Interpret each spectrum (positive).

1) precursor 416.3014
69.0700 -> 24, 71.0492 -> 30, 81.0336 -> 23, 83.0856 -> 21, 84.0445 -> 86 <C4H6NO+>, 96.0445 -> 329 <C5H6NO+>, 97.0285 -> 26, 97.1013 -> 19, 98.0601 -> 49 <C5H8NO+>, 99.0442 -> 38, 108.0445 -> 26, 109.0286 -> 58 <C6H5O2+>, 126.0551 -> 340 <C6H8NO2+>, 127.0391 -> 21, 144.0657 -> 1000 <C6H10NO3+>, 162.0763 -> 35, 254.2482 -> 18, 320.2588 -> 19, 332.2586 -> 59 <C21H34NO2+ (CH8O4 lost)>, 350.2692 -> 183 <C21H36NO3+ (CH6O3 lost)>, 380.2802 -> 21, 398.2907 -> 34.
Result: Tentative composition C22H42NO6+. Confidence 0.66. Retention time: 562 s.

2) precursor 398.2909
69.0331 -> 20, 69.0695 -> 26, 71.0488 -> 30, 81.0331 -> 27, 83.0488 -> 21, 83.0851 -> 22, 84.0440 -> 46 <C4H6NO+>, 96.0439 -> 343 <C5H6NO+>, 97.0280 -> 28, 97.1008 -> 20, 98.0596 -> 59 <C5H8NO+>, 99.0436 -> 42 <C5H7O2+>, 101.0229 -> 21, 108.0440 -> 24, 109.0279 -> 66 <C6H5O2+>, 126.0545 -> 301 <C6H8NO2+>, 127.0385 -> 21, 144.0651 -> 1000 <C6H10NO3+>, 254.2474 -> 16, 332.2581 -> 45 <C21H34NO2+ (CH6O3 lost)>, 350.2689 -> 104 <C21H36NO3+ (CH4O2 lost)>, 398.2906 -> 21 <C22H40NO5+ (precursor)>.
Result: Composition C22H40NO5+; not identified further. Confidence 0.99. Retention time: 562 s.

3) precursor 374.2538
67.0542 -> 27, 69.0698 -> 72 <C5H9+>, 81.0698 -> 27, 83.0855 -> 46 <C6H11+>, 84.0443 -> 651 <C4H6NO+>, 85.0284 -> 14, 93.0698 -> 24, 95.0855 -> 28, 97.0648 -> 18, 97.1012 -> 42 <C7H13+>, 102.0549 -> 325 <C4H8NO2+>, 107.0855 -> 23, 109.1012 -> 31, 111.1168 -> 14, 121.1013 -> 48 <C9H13+>, 130.0500 -> 1000 <C5H8NO3+>, 135.1170 -> 38, 148.0606 -> 783 <C5H10NO4+>, 191.1799 -> 37, 209.1908 -> 28, 226.2176 -> 17, 356.2448 -> 25.
Result: C19H36NO6+; most likely C19H35NO6 as [M+H]+. No structure assigned. Class: Carboxylic acids and derivatives. Confidence 1.00. Retention time: 565 s.
Structure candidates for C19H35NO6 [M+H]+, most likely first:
- 3-hydroxytetradecanoyl glutamic acid, CCCCCCCCCCCC(O)CC(=O)NC(CCC(=O)O)C(=O)O (in silico): 12%
- something else: 88%

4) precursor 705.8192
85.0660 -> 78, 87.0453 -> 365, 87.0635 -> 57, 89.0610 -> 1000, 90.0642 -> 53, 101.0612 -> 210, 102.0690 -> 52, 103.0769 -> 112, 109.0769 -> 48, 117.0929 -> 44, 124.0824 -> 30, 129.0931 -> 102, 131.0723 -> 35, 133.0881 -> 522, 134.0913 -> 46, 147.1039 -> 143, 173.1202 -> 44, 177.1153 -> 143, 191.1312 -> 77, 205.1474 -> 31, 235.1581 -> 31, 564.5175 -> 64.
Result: Unassigned. Retention time: 572 s.

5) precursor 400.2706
67.0541 -> 68 <C5H7+>, 69.0698 -> 48 <C5H9+>, 81.0697 -> 99 <C6H9+>, 83.0854 -> 29, 84.0443 -> 640 <C4H6NO+>, 91.0541 -> 24, 93.0698 -> 25, 95.0854 -> 125 <C7H11+>, 102.0549 -> 361 <C4H8NO2+>, 109.1011 -> 62 <C8H13+>, 119.0855 -> 31, 121.1012 -> 32, 123.1169 -> 26, 130.0499 -> 1000 <C5H8NO3+>, 133.1013 -> 41, 135.1169 -> 22, 147.1170 -> 27, 148.0605 -> 860 <C5H10NO4+>, 161.1327 -> 24, 217.1958 -> 55 <C16H25+>, 235.2066 -> 54 <C16H27O+>, 382.2609 -> 24.
Result: C21H38NO6+; most likely C21H37NO6 as [M+H]+. No structure assigned. Class: Carboxylic acids and derivatives. Confidence 0.95. Retention time: 580 s.

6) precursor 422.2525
70.0652 -> 21 <C4H8N+>, 89.0596 -> 111, 97.0646 -> 28 <C6H9O+>, 115.0750 -> 41 <C6H11O2+>, 124.0369 -> 48 <C4H7NNaO2+>, 127.8421 -> 20, 133.0860 -> 47, 133.8687 -> 25, 152.0317 -> 167 <C5H7NNaO3+>, 170.0422 -> 182 <C5H9NNaO4+>, 195.1225 -> 111 <C8H19O5+>, 212.0526 -> 34 <C7H11NNaO5+>, 293.2090 -> 118 <C16H30NaO3+>, 339.0968 -> 26, 422.2515 -> 1000 <C21H37NNaO6+ (precursor)>.
Result: C21H37NNaO6+; most likely C21H37NO6 as [M+Na]+. No structure assigned. Class: Carboxylic acids and derivatives. Confidence 0.98. Retention time: 580 s.

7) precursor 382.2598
67.0541 -> 134 <C5H7+>, 69.0697 -> 65 <C5H9+>, 81.0698 -> 172 <C6H9+>, 83.0855 -> 46 <C6H11+>, 84.0442 -> 857 <C4H6NO+>, 89.0596 -> 85, 91.0542 -> 64 <C7H7+>, 93.0697 -> 58 <C7H9+>, 95.0854 -> 233 <C7H11+>, 102.0548 -> 434 <C4H8NO2+>, 109.1011 -> 110 <C8H13+>, 119.0855 -> 64 <C9H11+>, 121.1010 -> 61 <C9H13+>, 123.1169 -> 42 <C9H15+>, 130.0499 -> 1000 <C5H8NO3+>, 133.1010 -> 60, 135.1168 -> 49 <C10H15+>, 147.1167 -> 45 <C11H15+>, 148.0605 -> 893 <C5H10NO4+>, 217.1958 -> 122 <C16H25+>, 235.2069 -> 57, 284.2590 -> 56 <C17H34NO2+ (C4H2O3 lost)>.
Result: C21H36NO5+; most likely C21H35NO5 as [M+H]+. No structure assigned. Confidence 0.94. Retention time: 580 s.

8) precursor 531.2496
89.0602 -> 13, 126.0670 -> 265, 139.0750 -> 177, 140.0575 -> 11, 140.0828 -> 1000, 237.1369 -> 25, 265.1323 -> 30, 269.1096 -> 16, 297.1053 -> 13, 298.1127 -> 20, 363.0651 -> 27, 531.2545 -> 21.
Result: No annotation. Retention time: 581 s.

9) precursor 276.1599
57.0696 -> 101 <C4H9+>, 70.0647 -> 13 <C4H8N+>, 98.0600 -> 20 <C5H8NO+>, 109.8989 -> 10, 133.0649 -> 10 <C9H9O+>, 146.0597 -> 116 <C9H8NO+>, 160.0764 -> 23 <C10H10NO+>, 188.0704 -> 15 <C11H10NO2+ (C5H12O lost)>, 190.0251 -> 36, 202.1224 -> 200 <C13H16NO+ (C3H6O2 lost)>, 203.1306 -> 44 <C13H17NO+•>, 205.0494 -> 90, 220.0969 -> 89 <C12H14NO3+ (C4H8 lost)>, 246.1119 -> 12 <C14H16NO3+ (C2H6 lost)>, 260.1283 -> 41 <C15H18NO3+ (CH4 lost)>, 261.1361 -> 56 <C15H19NO3+•>, 262.8445 -> 10, 276.1597 -> 1000 <C16H22NO3+ (precursor)>.
Result: C16H22NO3+; most likely C16H21NO3 as [M+H]+. No structure assigned. Confidence 0.91. Retention time: 587 s.

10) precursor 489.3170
69.0699 -> 43 <C5H9+>, 84.0444 -> 225 <C4H6NO+>, 84.0808 -> 43 <C5H10N+>, 88.0393 -> 123 <C3H6NO2+>, 97.1012 -> 37, 102.0548 -> 41 <C4H8NO2+>, 106.0498 -> 500 <C3H8NO3+>, 121.1012 -> 37, 126.0550 -> 136 <C6H8NO2+>, 130.0499 -> 1000 <C5H8NO3+>, 171.0766 -> 113 <C7H11N2O3+>, 172.0606 -> 468 <C7H10NO4+>, 199.0713 -> 46 <C8H11N2O4+>, 217.0822 -> 329 <C8H13N2O5+>, 218.0663 -> 48 <C8H12NO6+>, 219.2111 -> 39, 235.0926 -> 262 <C8H15N2O6+>, 237.2216 -> 107 <C16H29O+>, 254.2481 -> 103 <C16H32NO+>, 272.2588 -> 45 <C16H34NO2+>, 366.2639 -> 74 <C21H36NO4+>, 471.3060 -> 55 <C24H43N2O7+ (H2O lost)>.
Result: C24H45N2O8+; most likely C24H44N2O8 as [M+H]+. No structure assigned. Class: Carboxylic acids and derivatives. Confidence 1.00. Retention time: 587 s.

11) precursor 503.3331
70.0651 -> 94 <C4H8N+>, 74.0600 -> 273 <C3H8NO+>, 84.0444 -> 267 <C4H6NO+>, 102.0549 -> 325 <C4H8NO2+>, 115.0865 -> 167 <C5H11N2O+>, 120.0655 -> 655 <C4H10NO3+>, 130.0499 -> 1000 <C5H8NO3+>, 140.0706 -> 237 <C7H10NO2+>, 168.0655 -> 63 <C8H10NO3+>, 185.0923 -> 284 <C8H13N2O3+>, 186.0764 -> 589 <C8H12NO4+>, 213.0874 -> 73 <C9H13N2O4+>, 231.0981 -> 574 <C9H15N2O5+>, 237.2218 -> 104 <C16H29O+>, 249.1086 -> 361 <C9H17N2O6+>, 254.2482 -> 104 <C16H32NO+>, 255.0982 -> 73 <C11H15N2O5+>, 292.1917 -> 95, 366.2644 -> 95 <C21H36NO4+>, 439.3177 -> 59 <C24H43N2O5+ (CH2O2 + H2O lost)>, 467.3116 -> 96 <C25H43N2O6+ (2 H2O lost)>, 485.3228 -> 172 <C25H45N2O7+ (H2O lost)>.
Result: C25H47N2O8+; most likely C25H46N2O8 as [M+H]+. No structure assigned. Class: Carboxylic acids and derivatives. Confidence 0.99. Retention time: 591 s.

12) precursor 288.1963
57.0697 -> 604 <C4H9+>, 58.9647 -> 27, 70.0649 -> 104 <C4H8N+>, 88.0754 -> 424 <C4H10NO+>, 106.0860 -> 545 <C4H12NO2+>, 117.9586 -> 32, 131.0494 -> 30, 148.0753 -> 406 <C9H10NO+>, 176.0705 -> 1000 <C10H10NO2+>, 204.1383 -> 242 <C13H18NO+ (C5H8O lost)>, 227.2016 -> 89, 232.1068 -> 48, 232.1332 -> 931 <C14H18NO2+ (C4H8 lost)>, 288.1961 -> 818 <C18H26NO2+ (precursor)>.
Result: Composition C18H26NO2+; not identified further. Confidence 1.00. Retention time: 592 s.

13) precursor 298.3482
57.0696 -> 110 <C4H9+>, 58.0648 -> 18, 69.0697 -> 7, 71.0851 -> 30 <C5H11+>, 72.0804 -> 40 <C4H10N+>, 74.0960 -> 453 <C4H12N+>, 85.1007 -> 13, 95.0851 -> 10, 119.0848 -> 7, 130.0096 -> 5, 133.0647 -> 10, 136.0619 -> 17, 144.9738 -> 7, 215.7769 -> 6, 222.2083 -> 6, 298.3470 -> 1000 <C20H44N+ (precursor)>.
Result: Composition C20H44N+; not identified further. Class: Organonitrogen compounds. Confidence 1.00. Retention time: 593 s.

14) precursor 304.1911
58.0652 -> 26, 91.0542 -> 76 <C7H7+>, 146.0599 -> 61 <C9H8NO+>, 164.1070 -> 34 <C10H14NO+>, 174.0551 -> 65 <C10H8NO2+>, 176.1068 -> 34 <C11H14NO+>, 186.1280 -> 21, 188.1071 -> 106 <C12H14NO+>, 189.1148 -> 131 <C12H15NO+•>, 190.1227 -> 23, 192.0655 -> 68 <C10H10NO3+>, 202.1227 -> 452 <C13H16NO+>, 204.1384 -> 21, 216.1748 -> 46 <C15H22N+ (C3H4O3 lost)>, 230.1177 -> 583 <C14H16NO2+ (C4H10O lost)>, 244.1698 -> 206 <C16H22NO+ (C2H4O2 lost)>, 245.1777 -> 199 <C16H23NO+•>, 247.1203 -> 119 <C14H17NO3+•>, 248.1282 -> 736 <C14H18NO3+ (C4H8 lost)>, 258.1856 -> 27, 286.1804 -> 615 <C18H24NO2+ (H2O lost)>, 304.1908 -> 1000 <C18H26NO3+ (precursor)>.
Result: Composition C18H26NO3+; not identified further. Confidence 1.00. Retention time: 595 s.

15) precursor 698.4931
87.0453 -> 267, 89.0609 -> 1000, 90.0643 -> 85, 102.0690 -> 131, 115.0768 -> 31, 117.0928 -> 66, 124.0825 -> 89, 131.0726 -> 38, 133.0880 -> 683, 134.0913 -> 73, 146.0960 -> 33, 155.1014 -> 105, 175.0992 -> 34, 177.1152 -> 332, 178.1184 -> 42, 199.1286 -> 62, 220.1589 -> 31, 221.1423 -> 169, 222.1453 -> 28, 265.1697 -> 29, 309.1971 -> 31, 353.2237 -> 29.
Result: Unknown. Retention time: 598 s.

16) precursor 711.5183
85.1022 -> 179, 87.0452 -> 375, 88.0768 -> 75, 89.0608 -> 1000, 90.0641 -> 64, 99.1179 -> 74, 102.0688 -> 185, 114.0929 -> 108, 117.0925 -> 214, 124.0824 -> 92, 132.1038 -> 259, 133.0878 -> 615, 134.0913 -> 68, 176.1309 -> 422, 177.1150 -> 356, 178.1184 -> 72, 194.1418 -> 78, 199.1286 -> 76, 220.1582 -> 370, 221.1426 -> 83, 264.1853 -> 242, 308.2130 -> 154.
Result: No confident match or formula. Retention time: 599 s.

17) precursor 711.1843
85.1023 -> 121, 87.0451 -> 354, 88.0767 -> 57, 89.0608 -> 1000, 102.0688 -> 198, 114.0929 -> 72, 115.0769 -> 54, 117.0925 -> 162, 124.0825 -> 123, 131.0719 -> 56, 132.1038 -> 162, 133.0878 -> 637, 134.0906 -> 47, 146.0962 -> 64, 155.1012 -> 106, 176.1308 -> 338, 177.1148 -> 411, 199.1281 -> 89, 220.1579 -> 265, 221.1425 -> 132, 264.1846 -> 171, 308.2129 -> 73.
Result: Unknown. Retention time: 600 s.

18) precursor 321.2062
95.0858 -> 55 <C7H11+>, 97.0644 -> 28, 99.0440 -> 115 <C5H7O2+>, 109.1011 -> 77 <C8H13+>, 111.0439 -> 164 <C6H7O2+>, 111.0809 -> 29, 113.0596 -> 34, 121.1011 -> 67 <C9H13+>, 125.0597 -> 98 <C7H9O2+>, 135.0437 -> 29, 137.0961 -> 115 <C9H13O+>, 139.1117 -> 101 <C9H15O+>, 153.0546 -> 693 <C8H9O3+>, 155.1066 -> 394 <C9H15O2+>, 163.1121 -> 32, 167.1069 -> 117 <C10H15O2+>, 181.1225 -> 113 <C11H17O2+>, 209.1176 -> 1000 <C12H17O3+>, 237.1486 -> 36, 265.1446 -> 40 <C15H21O4+ (C4H8 lost)>, 293.2116 -> 272 <C18H29O3+ (CO lost)>, 321.2068 -> 680 <C19H29O4+ (precursor)>.
Result: C19H29O4+; most likely C19H28O4 as [M+H]+. No structure assigned. Confidence 0.91. Retention time: 600 s.

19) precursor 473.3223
70.0649 -> 267 <C4H8N+>, 81.0696 -> 42 <C6H9+>, 83.0853 -> 58 <C6H11+>, 84.0442 -> 285 <C4H6NO+>, 89.0595 -> 40, 90.0548 -> 364 <C3H8NO2+>, 102.0548 -> 44 <C4H8NO2+>, 115.0864 -> 63 <C5H11N2O+>, 121.1013 -> 39, 128.0705 -> 207 <C6H10NO2+>, 130.0498 -> 1000 <C5H8NO3+>, 156.0655 -> 657 <C7H10NO3+>, 156.1022 -> 75 <C8H14NO2+>, 201.0873 -> 207 <C8H13N2O4+>, 202.0711 -> 162 <C8H12NO5+>, 219.0980 -> 522 <C8H15N2O5+>, 219.1347 -> 98 <C9H19N2O4+>, 219.2116 -> 45 <C16H27+>, 237.2220 -> 99 <C16H29O+>, 254.2484 -> 145 <C16H32NO+>, 272.2588 -> 68 <C16H34NO2+>, 366.2649 -> 67 <C21H36NO4+>.
Result: C24H45N2O7+; most likely C24H44N2O7 as [M+H]+. No structure assigned. Class: Carboxylic acids and derivatives. Confidence 0.99. Retention time: 600 s.
Structure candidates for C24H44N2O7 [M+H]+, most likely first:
- CCCCCCCCCCCCCC(O)CC(=O)NC(CCC(=O)NC(C)C(=O)O)C(=O)O (in silico): 11%
- something else: 89%

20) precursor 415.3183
69.0695 -> 14 <C5H9+>, 70.0649 -> 281 <C4H8N+>, 81.0696 -> 11 <C6H9+>, 83.0851 -> 17 <C6H11+>, 89.0594 -> 20, 97.1010 -> 14 <C7H13+>, 98.0598 -> 1000 <C5H8NO+>, 115.0864 -> 91 <C5H11N2O+>, 116.0704 -> 43 <C5H10NO2+>, 121.1010 -> 14 <C9H13+>, 126.0547 -> 14, 135.1167 -> 16 <C10H15+>, 143.0814 -> 128 <C6H11N2O2+>, 161.0921 -> 599 <C6H13N2O3+>, 254.2486 -> 18 <C16H32NO+>, 379.2979 -> 17, 397.3080 -> 32.
Result: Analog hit: 3-hydroxyhexadecanoyl L-2-aminoadipic acid | CCCCCCCCCCCCCC(O)CC(=O)NC(CCCC(=O)O)C(=O)O | [M+H]+ | delta -0.9840 | +HN -O. 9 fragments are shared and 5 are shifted. Formula C22H42N2O5, [M+H]+. The formula is firmer than the structure. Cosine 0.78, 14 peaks. Retention time: 604 s.

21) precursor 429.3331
69.0697 -> 14, 70.0649 -> 668 <C4H8N+>, 84.0806 -> 70 <C5H10N+>, 89.0596 -> 22, 112.0754 -> 1000 <C6H10NO+>, 115.0864 -> 57 <C5H11N2O+>, 116.0705 -> 16, 129.1023 -> 31, 133.0859 -> 14, 157.0974 -> 28, 175.1078 -> 546 <C7H15N2O3+>, 254.2488 -> 25, 272.2597 -> 13, 351.3006 -> 11, 393.3124 -> 16, 411.3232 -> 30.
Result: C23H45N2O5+; most likely C23H44N2O5 as [M+H]+. No structure assigned. Class: Carboxylic acids and derivatives. Confidence 0.99. Retention time: 606 s.
Structure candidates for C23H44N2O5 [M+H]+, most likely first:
- CCCCCCCCCCCCCC(O)CC(=O)NC(CCCNC(C)=O)C(=O)O (in silico): 10%
- CCCCCCCCCCCCCC(O)CC(=O)NCCCC(NC(C)=O)C(=O)O (in silico): 5%
- something else: 85%

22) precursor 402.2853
67.0541 -> 23, 69.0698 -> 50 <C5H9+>, 81.0698 -> 35, 83.0855 -> 44 <C6H11+>, 84.0443 -> 607 <C4H6NO+>, 85.0283 -> 12, 93.0698 -> 17, 95.0855 -> 25, 97.0648 -> 15, 97.1011 -> 38, 102.0549 -> 314 <C4H8NO2+>, 107.0855 -> 19, 109.1012 -> 14, 121.1012 -> 50 <C9H13+>, 130.0500 -> 1000 <C5H8NO3+>, 135.1170 -> 37, 148.0606 -> 820 <C5H10NO4+>, 149.1327 -> 17, 219.2116 -> 30, 237.2222 -> 31, 254.2489 -> 18, 384.2768 -> 48.
Result: C21H40NO6+; most likely C21H39NO6 as [M+H]+. No structure assigned. Class: Carboxylic acids and derivatives. Confidence 1.00. Retention time: 609 s.
Structure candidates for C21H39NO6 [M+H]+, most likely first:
- 3-hydroxyhexadecanoyl glutamic acid, CCCCCCCCCCCCCC(O)CC(=O)NC(CCC(=O)O)C(=O)O (in silico): 11%
- 2-(16-hydroxyhexadecanoylamino)pentanedioic acid, O=C(O)CCC(NC(=O)CCCCCCCCCCCCCCCO)C(=O)O: 9%
- something else: 80%

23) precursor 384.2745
67.0542 -> 42, 69.0698 -> 83, 79.0542 -> 26 <C6H7+>, 81.0698 -> 70 <C6H9+>, 83.0854 -> 62 <C6H11+>, 84.0443 -> 734 <C4H6NO+>, 93.0698 -> 38 <C7H9+>, 95.0855 -> 41 <C7H11+>, 97.0648 -> 33 <C6H9O+>, 97.1012 -> 55 <C7H13+>, 102.0549 -> 397 <C4H8NO2+>, 107.0855 -> 39 <C8H11+>, 109.1015 -> 21 <C8H13+>, 121.1013 -> 83 <C9H13+>, 123.1169 -> 18 <C9H15+>, 130.0500 -> 1000 <C5H8NO3+>, 135.1170 -> 69 <C10H15+>, 148.0606 -> 846 <C5H10NO4+>, 149.1327 -> 26 <C11H17+>, 219.2117 -> 42, 237.2221 -> 30 <C16H29O+>, 384.2769 -> 55 <C21H38NO5+ (precursor)>.
Result: Lipid FA 16:1 amide of glutamic acid (C21H37NO5, [M+H]+), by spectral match. Class: N-acyl amide. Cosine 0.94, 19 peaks. Retention time: 610 s.

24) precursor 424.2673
89.0596 -> 10, 124.0368 -> 45 <C4H7NNaO2+>, 152.0317 -> 117 <C5H7NNaO3+>, 170.0423 -> 144 <C5H9NNaO4+>, 212.0529 -> 31 <C7H11NNaO5+>, 295.2241 -> 84 <C16H32NaO3+>, 406.2563 -> 15 <C21H37NNaO5+ (H2O lost)>, 424.2666 -> 1000 <C21H39NNaO6+ (precursor)>.
Result: C21H39NNaO6+; most likely C21H39NO6 as [M+Na]+. No structure assigned. Class: Carboxylic acids and derivatives. Confidence 0.99. Retention time: 610 s.

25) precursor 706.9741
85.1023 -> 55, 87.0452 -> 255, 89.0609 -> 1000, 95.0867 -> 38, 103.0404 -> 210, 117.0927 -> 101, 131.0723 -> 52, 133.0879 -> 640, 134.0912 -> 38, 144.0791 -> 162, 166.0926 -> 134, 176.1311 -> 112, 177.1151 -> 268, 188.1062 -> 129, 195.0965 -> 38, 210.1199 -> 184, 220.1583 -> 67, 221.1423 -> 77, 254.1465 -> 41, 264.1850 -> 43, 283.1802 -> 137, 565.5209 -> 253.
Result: Unassigned. Retention time: 611 s.

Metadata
Species: Burkholderia
MS platform: Orbitrap ID-X
Sample: method: Orbitrap ID-X LC-MS/MS; extract: XAD resin; medium: M20
Data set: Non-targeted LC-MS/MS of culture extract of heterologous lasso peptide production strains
